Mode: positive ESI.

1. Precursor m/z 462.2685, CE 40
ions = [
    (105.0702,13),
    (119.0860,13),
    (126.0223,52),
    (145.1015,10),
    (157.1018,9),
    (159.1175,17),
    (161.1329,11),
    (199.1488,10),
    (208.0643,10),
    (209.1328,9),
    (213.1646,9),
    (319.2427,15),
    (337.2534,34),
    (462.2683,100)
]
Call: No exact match. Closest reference: (((3a,4b,7a)-3,4,7-trihydroxy-24-oxocholan-24-yl)amino)ethanesulfonic acid, CC(CCC(=O)NCCS(=O)(=O)O)C1CCC2C3C(O)CC4C(O)C(O)CCC4(C)C3CCC12C ([M+H-2H2O]+ 480.2778), shifted by -18.0106 (-H2O). That gives C26H40NO4S+. The link is tentative. It comes off at 94 s.
Assigned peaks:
  m/z 462.2683 precursor
  m/z 337.2534 C24H33O+
  m/z 319.2427 C24H31+
  m/z 213.1646 C16H21+
  m/z 209.1328 C16H17+
  m/z 208.0643 C7H14NO4S+
  m/z 199.1488 C15H19+
  m/z 161.1329 C12H17+
  m/z 159.1175 C12H15+
  m/z 157.1018 C12H13+
  m/z 145.1015 C11H13+
  m/z 126.0223 C2H8NO3S+
  m/z 119.0860 C9H11+
  m/z 105.0702 C8H9+

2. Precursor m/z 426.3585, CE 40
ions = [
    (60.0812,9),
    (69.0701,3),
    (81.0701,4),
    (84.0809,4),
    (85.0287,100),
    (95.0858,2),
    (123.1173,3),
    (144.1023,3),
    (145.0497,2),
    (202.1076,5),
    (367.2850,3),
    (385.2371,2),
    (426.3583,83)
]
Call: Ion formula C25H48NO4+; adduct and structure open. Likely class: Fatty Acyls. It comes off at 97 s.
Assigned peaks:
  m/z 426.3583 precursor
  m/z 202.1076 C9H16NO4+
  m/z 85.0287 C4H5O2+
  m/z 81.0701 C6H9+
  m/z 60.0812 C3H10N+

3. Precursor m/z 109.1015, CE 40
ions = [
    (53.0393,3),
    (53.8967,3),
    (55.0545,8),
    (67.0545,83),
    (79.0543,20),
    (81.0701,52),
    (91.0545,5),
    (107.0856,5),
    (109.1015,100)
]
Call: Ion formula C8H13+; adduct and structure open. May be an in-source fragment. It comes off at 97 s.
Assigned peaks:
  m/z 109.1015 precursor
  m/z 81.0701 C6H9+ (C2H4 lost)
  m/z 79.0543 C6H7+ (C2H6 lost)
  m/z 67.0545 C5H7+ (C3H6 lost)
  m/z 55.0545 C4H7+ (C4H6 lost)
  m/z 53.0393 C4H5+ (C4H8 lost)

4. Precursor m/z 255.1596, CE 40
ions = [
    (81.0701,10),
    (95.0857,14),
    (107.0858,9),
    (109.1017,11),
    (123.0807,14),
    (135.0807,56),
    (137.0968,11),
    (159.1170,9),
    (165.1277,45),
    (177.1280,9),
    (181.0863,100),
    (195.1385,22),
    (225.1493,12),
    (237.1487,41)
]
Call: Ion formula C14H23O4+; adduct and structure open. It comes off at 95 s.
Assigned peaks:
  m/z 237.1487 C14H21O3+ (H2O lost)
  m/z 225.1493 C13H21O3+ (CH2O lost)
  m/z 195.1385 C12H19O2+ (C2H4O2 lost)
  m/z 181.0863 C10H13O3+ (C4H10O lost)
  m/z 177.1280 C12H17O+ (C2H6O3 lost)
  m/z 165.1277 C11H17O+ (C3H6O3 lost)
  m/z 159.1170 C12H15+ (C2H8O4 lost)
  m/z 137.0968 C9H13O+
  m/z 135.0807 C9H11O+
  m/z 123.0807 C8H11O+
  m/z 109.1017 C8H13+
  m/z 107.0858 C8H11+
  m/z 95.0857 C7H11+
  m/z 81.0701 C6H9+

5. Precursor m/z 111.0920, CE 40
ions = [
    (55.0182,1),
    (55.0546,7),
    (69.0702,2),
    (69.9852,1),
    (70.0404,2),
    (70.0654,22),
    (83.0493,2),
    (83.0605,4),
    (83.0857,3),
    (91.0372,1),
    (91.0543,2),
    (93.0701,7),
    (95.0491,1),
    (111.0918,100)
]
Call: Ion formula C6H11N2+; adduct and structure open. It comes off at 90 s.
Assigned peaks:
  m/z 111.0918 precursor
  m/z 83.0605 C4H7N2+ (C2H4 lost)
  m/z 70.0654 C4H8N+ (C2H3N lost)
  m/z 69.0702 C5H9+ (CH2N2 lost)
  m/z 55.0546 C4H7+ (C2H4N2 lost)

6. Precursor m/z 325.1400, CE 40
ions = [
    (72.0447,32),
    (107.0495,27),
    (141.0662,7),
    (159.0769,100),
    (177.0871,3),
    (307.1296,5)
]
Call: Ion formula probably C15H21N2O6+. It comes off at 92 s.
Assigned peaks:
  m/z 307.1296 C15H19N2O5+ (H2O lost)
  m/z 159.0769 C6H11N2O3+
  m/z 141.0662 C6H9N2O2+
  m/z 107.0495 C7H7O+
  m/z 72.0447 C3H6NO+

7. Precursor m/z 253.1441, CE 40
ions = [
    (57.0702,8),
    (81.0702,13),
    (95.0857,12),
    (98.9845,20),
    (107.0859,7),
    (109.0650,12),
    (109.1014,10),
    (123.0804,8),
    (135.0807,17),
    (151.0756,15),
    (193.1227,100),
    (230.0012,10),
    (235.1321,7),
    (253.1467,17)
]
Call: Ion formula C14H21O4+; adduct and structure open. It comes off at 91 s.
Assigned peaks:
  m/z 253.1467 precursor
  m/z 193.1227 C12H17O2+ (C2H4O2 lost)
  m/z 151.0756 C9H11O2+
  m/z 135.0807 C9H11O+
  m/z 123.0804 C8H11O+
  m/z 109.1014 C8H13+
  m/z 109.0650 C7H9O+
  m/z 107.0859 C8H11+
  m/z 95.0857 C7H11+
  m/z 81.0702 C6H9+
  m/z 57.0702 C4H9+

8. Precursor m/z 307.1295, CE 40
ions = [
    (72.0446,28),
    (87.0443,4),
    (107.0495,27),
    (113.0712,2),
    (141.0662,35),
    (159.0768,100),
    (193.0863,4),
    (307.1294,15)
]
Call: Ion formula probably C15H19N2O5+. This ion alone may not settle the call. It comes off at 91 s.
Assigned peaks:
  m/z 307.1294 precursor
  m/z 159.0768 C6H11N2O3+
  m/z 141.0662 C6H9N2O2+
  m/z 107.0495 C7H7O+
  m/z 87.0443 C4H7O2+
  m/z 72.0446 C3H6NO+

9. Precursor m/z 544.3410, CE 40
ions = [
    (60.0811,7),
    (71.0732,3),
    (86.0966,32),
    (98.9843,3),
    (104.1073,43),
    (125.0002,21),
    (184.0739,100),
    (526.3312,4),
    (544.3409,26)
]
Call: Ion formula C26H52NNaO7P+; adduct and structure open. Likely class: Glycerophospholipids. This ion alone may not settle the call. It comes off at 96 s.
Assigned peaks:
  m/z 544.3409 precursor
  m/z 104.1073 C5H14NO+
  m/z 86.0966 C5H12N+
  m/z 60.0811 C3H10N+

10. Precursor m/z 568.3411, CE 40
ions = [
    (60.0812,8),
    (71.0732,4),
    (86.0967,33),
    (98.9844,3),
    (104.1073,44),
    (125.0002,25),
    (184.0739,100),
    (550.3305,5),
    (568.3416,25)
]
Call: Fragments are those of a lysophosphatidylcholine. Mass fits LPC 22:6, C30H50NO7P, as [M+H]+. It comes off at 94 s.
Assigned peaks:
  m/z 568.3416 precursor
  m/z 550.3305 C30H49NO6P+ (H2O lost)
  m/z 184.0739 C5H15NO4P+
  m/z 125.0002 C2H6O4P+
  m/z 104.1073 C5H14NO+
  m/z 86.0967 C5H12N+
  m/z 60.0812 C3H10N+

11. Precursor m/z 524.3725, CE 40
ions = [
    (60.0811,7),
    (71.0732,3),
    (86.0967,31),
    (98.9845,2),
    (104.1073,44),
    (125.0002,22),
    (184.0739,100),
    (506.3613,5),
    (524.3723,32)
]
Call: Lipid: LPC 18:0 (C26H54NO7P, [M+H]+). It comes off at 94 s.
Assigned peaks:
  m/z 524.3723 precursor
  m/z 506.3613 C26H53NO6P+ (H2O lost)
  m/z 184.0739 C5H15NO4P+
  m/z 125.0002 C2H6O4P+
  m/z 104.1073 C5H14NO+
  m/z 86.0967 C5H12N+
  m/z 60.0811 C3H10N+

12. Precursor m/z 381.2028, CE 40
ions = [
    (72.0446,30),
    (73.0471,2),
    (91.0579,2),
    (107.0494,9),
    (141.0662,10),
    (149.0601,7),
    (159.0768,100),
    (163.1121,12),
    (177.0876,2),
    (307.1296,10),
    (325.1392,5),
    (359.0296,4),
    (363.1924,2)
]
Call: C19H29N2O6+; most likely C19H28N2O6 as [M+H]+. No structure assigned. It comes off at 96 s.
Assigned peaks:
  m/z 325.1392 C15H21N2O6+ (C4H8 lost)
  m/z 307.1296 C15H19N2O5+ (C4H10O lost)
  m/z 163.1121 C11H15O+
  m/z 159.0768 C6H11N2O3+
  m/z 149.0601 C9H9O2+
  m/z 141.0662 C6H9N2O2+
  m/z 107.0494 C7H7O+
  m/z 72.0446 C3H6NO+

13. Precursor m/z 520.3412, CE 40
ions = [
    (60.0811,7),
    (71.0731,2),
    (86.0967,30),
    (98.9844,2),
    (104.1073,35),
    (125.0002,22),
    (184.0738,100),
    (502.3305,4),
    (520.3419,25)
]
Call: lysophosphatidylcholine; LPC 18:2; C26H50NO7P; [M+H]+. It comes off at 96 s.
Assigned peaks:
  m/z 520.3419 precursor
  m/z 502.3305 C26H49NO6P+ (H2O lost)
  m/z 184.0738 C5H15NO4P+
  m/z 125.0002 C2H6O4P+
  m/z 104.1073 C5H14NO+
  m/z 86.0967 C5H12N+
  m/z 60.0811 C3H10N+

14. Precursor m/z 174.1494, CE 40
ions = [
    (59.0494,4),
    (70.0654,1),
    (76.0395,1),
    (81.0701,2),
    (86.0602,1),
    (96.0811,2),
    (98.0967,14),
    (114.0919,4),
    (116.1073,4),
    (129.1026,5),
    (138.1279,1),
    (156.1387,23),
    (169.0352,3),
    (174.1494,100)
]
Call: Ion formula C9H20NO2+; adduct and structure open. It comes off at 97 s.
Assigned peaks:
  m/z 174.1494 precursor
  m/z 156.1387 C9H18NO+ (H2O lost)
  m/z 138.1279 C9H16N+ (2 H2O lost)
  m/z 116.1073 C6H14NO+ (C3H6O lost)
  m/z 114.0919 C6H12NO+ (C3H8O lost)
  m/z 98.0967 C6H12N+ (C3H8O2 lost)
  m/z 96.0811 C6H10N+ (C3H10O2 lost)
  m/z 86.0602 C4H8NO+ (C5H12O lost)
  m/z 81.0701 C6H9+ (C3H11NO2 lost)
  m/z 76.0395 C2H6NO2+ (C7H14 lost)
  m/z 70.0654 C4H8N+
  m/z 59.0494 C3H7O+

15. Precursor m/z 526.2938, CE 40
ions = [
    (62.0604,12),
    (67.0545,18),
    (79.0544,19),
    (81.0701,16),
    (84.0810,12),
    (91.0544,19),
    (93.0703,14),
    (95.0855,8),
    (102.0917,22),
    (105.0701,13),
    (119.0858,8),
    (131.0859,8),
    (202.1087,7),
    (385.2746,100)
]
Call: Level 3: LPE 22:6 | C27H44NO7P | [M+H]+. It comes off at 91 s.
Assigned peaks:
  m/z 385.2746 C25H37O3+
  m/z 202.1087 C9H16NO4+
  m/z 131.0859 C10H11+
  m/z 119.0858 C9H11+
  m/z 105.0701 C8H9+
  m/z 102.0917 C5H12NO+
  m/z 95.0855 C7H11+
  m/z 93.0703 C7H9+
  m/z 91.0544 C7H7+
  m/z 84.0810 C5H10N+
  m/z 81.0701 C6H9+
  m/z 79.0544 C6H7+
  m/z 67.0545 C5H7+
  m/z 62.0604 C2H8NO+

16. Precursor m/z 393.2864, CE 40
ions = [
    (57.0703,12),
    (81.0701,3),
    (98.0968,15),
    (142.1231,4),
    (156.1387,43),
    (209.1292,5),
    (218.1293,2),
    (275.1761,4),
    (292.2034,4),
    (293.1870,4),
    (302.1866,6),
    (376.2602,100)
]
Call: Ion formula probably C21H37N4O3+. It comes off at 96 s.
Assigned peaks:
  m/z 376.2602 C21H34N3O3+ (NH3 lost)
  m/z 292.2034 C16H26N3O2+
  m/z 209.1292 C11H17N2O2+
  m/z 156.1387 C9H18NO+
  m/z 142.1231 C8H16NO+
  m/z 98.0968 C6H12N+
  m/z 57.0703 C4H9+

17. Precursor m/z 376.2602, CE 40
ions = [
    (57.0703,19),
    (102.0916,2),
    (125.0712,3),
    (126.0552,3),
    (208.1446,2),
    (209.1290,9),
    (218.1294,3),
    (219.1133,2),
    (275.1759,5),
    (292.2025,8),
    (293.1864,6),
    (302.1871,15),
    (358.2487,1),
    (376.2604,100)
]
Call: Ion formula C21H34N3O3+; adduct and structure open. Likely class: Benzene and substituted derivatives. It comes off at 95 s.
Assigned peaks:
  m/z 376.2604 precursor
  m/z 358.2487 C21H32N3O2+ (H2O lost)
  m/z 302.1871 C17H24N3O2+ (C4H10O lost)
  m/z 293.1864 C16H25N2O3+ (C5H9N lost)
  m/z 292.2025 C16H26N3O2+ (C5H8O lost)
  m/z 275.1759 C16H23N2O2+
  m/z 219.1133 C12H15N2O2+
  m/z 218.1294 C12H16N3O+
  m/z 209.1290 C11H17N2O2+
  m/z 208.1446 C11H18N3O+
  m/z 126.0552 C6H8NO2+
  m/z 125.0712 C6H9N2O+
  m/z 102.0916 C5H12NO+
  m/z 57.0703 C4H9+

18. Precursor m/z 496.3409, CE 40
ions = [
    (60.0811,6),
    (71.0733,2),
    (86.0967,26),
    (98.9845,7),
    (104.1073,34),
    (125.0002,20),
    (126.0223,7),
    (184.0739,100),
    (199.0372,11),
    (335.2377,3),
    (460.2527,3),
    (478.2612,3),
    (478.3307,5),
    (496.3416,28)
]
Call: Lipid: LPC 16:0 (C24H50NO7P, [M+H]+). It comes off at 97 s.
Assigned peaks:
  m/z 496.3416 precursor
  m/z 478.3307 C24H49NO6P+ (H2O lost)
  m/z 199.0372 C5H12O6P+
  m/z 184.0739 C5H15NO4P+
  m/z 125.0002 C2H6O4P+
  m/z 104.1073 C5H14NO+
  m/z 98.9845 H4O4P+
  m/z 86.0967 C5H12N+
  m/z 60.0811 C3H10N+

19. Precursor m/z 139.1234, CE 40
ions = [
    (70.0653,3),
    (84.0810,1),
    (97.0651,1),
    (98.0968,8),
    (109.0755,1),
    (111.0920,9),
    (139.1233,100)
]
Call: Ion formula C8H15N2+; adduct and structure open. It comes off at 96 s.
Assigned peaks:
  m/z 139.1233 precursor
  m/z 111.0920 C6H11N2+ (C2H4 lost)
  m/z 109.0755 C6H9N2+ (C2H6 lost)
  m/z 98.0968 C6H12N+ (C2H3N lost)
  m/z 84.0810 C5H10N+ (C3H5N lost)
  m/z 70.0653 C4H8N+ (C4H7N lost)

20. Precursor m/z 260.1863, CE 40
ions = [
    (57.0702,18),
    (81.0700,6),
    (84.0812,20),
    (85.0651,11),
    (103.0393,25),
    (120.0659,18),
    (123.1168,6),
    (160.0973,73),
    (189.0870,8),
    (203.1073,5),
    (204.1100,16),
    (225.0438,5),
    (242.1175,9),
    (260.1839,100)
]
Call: Unknown. It comes off at 93 s.

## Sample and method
MS platform: Thermo Q Exactive HF-X Orbitrap
Study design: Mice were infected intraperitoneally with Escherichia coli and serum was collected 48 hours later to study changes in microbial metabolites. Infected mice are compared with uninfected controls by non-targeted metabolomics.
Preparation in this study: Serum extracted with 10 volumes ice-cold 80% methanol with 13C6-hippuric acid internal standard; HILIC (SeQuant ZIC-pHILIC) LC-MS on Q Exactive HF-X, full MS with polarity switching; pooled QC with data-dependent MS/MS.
Method: positive ion data-dependent MS/MS
Run type: pooled QC
Sample: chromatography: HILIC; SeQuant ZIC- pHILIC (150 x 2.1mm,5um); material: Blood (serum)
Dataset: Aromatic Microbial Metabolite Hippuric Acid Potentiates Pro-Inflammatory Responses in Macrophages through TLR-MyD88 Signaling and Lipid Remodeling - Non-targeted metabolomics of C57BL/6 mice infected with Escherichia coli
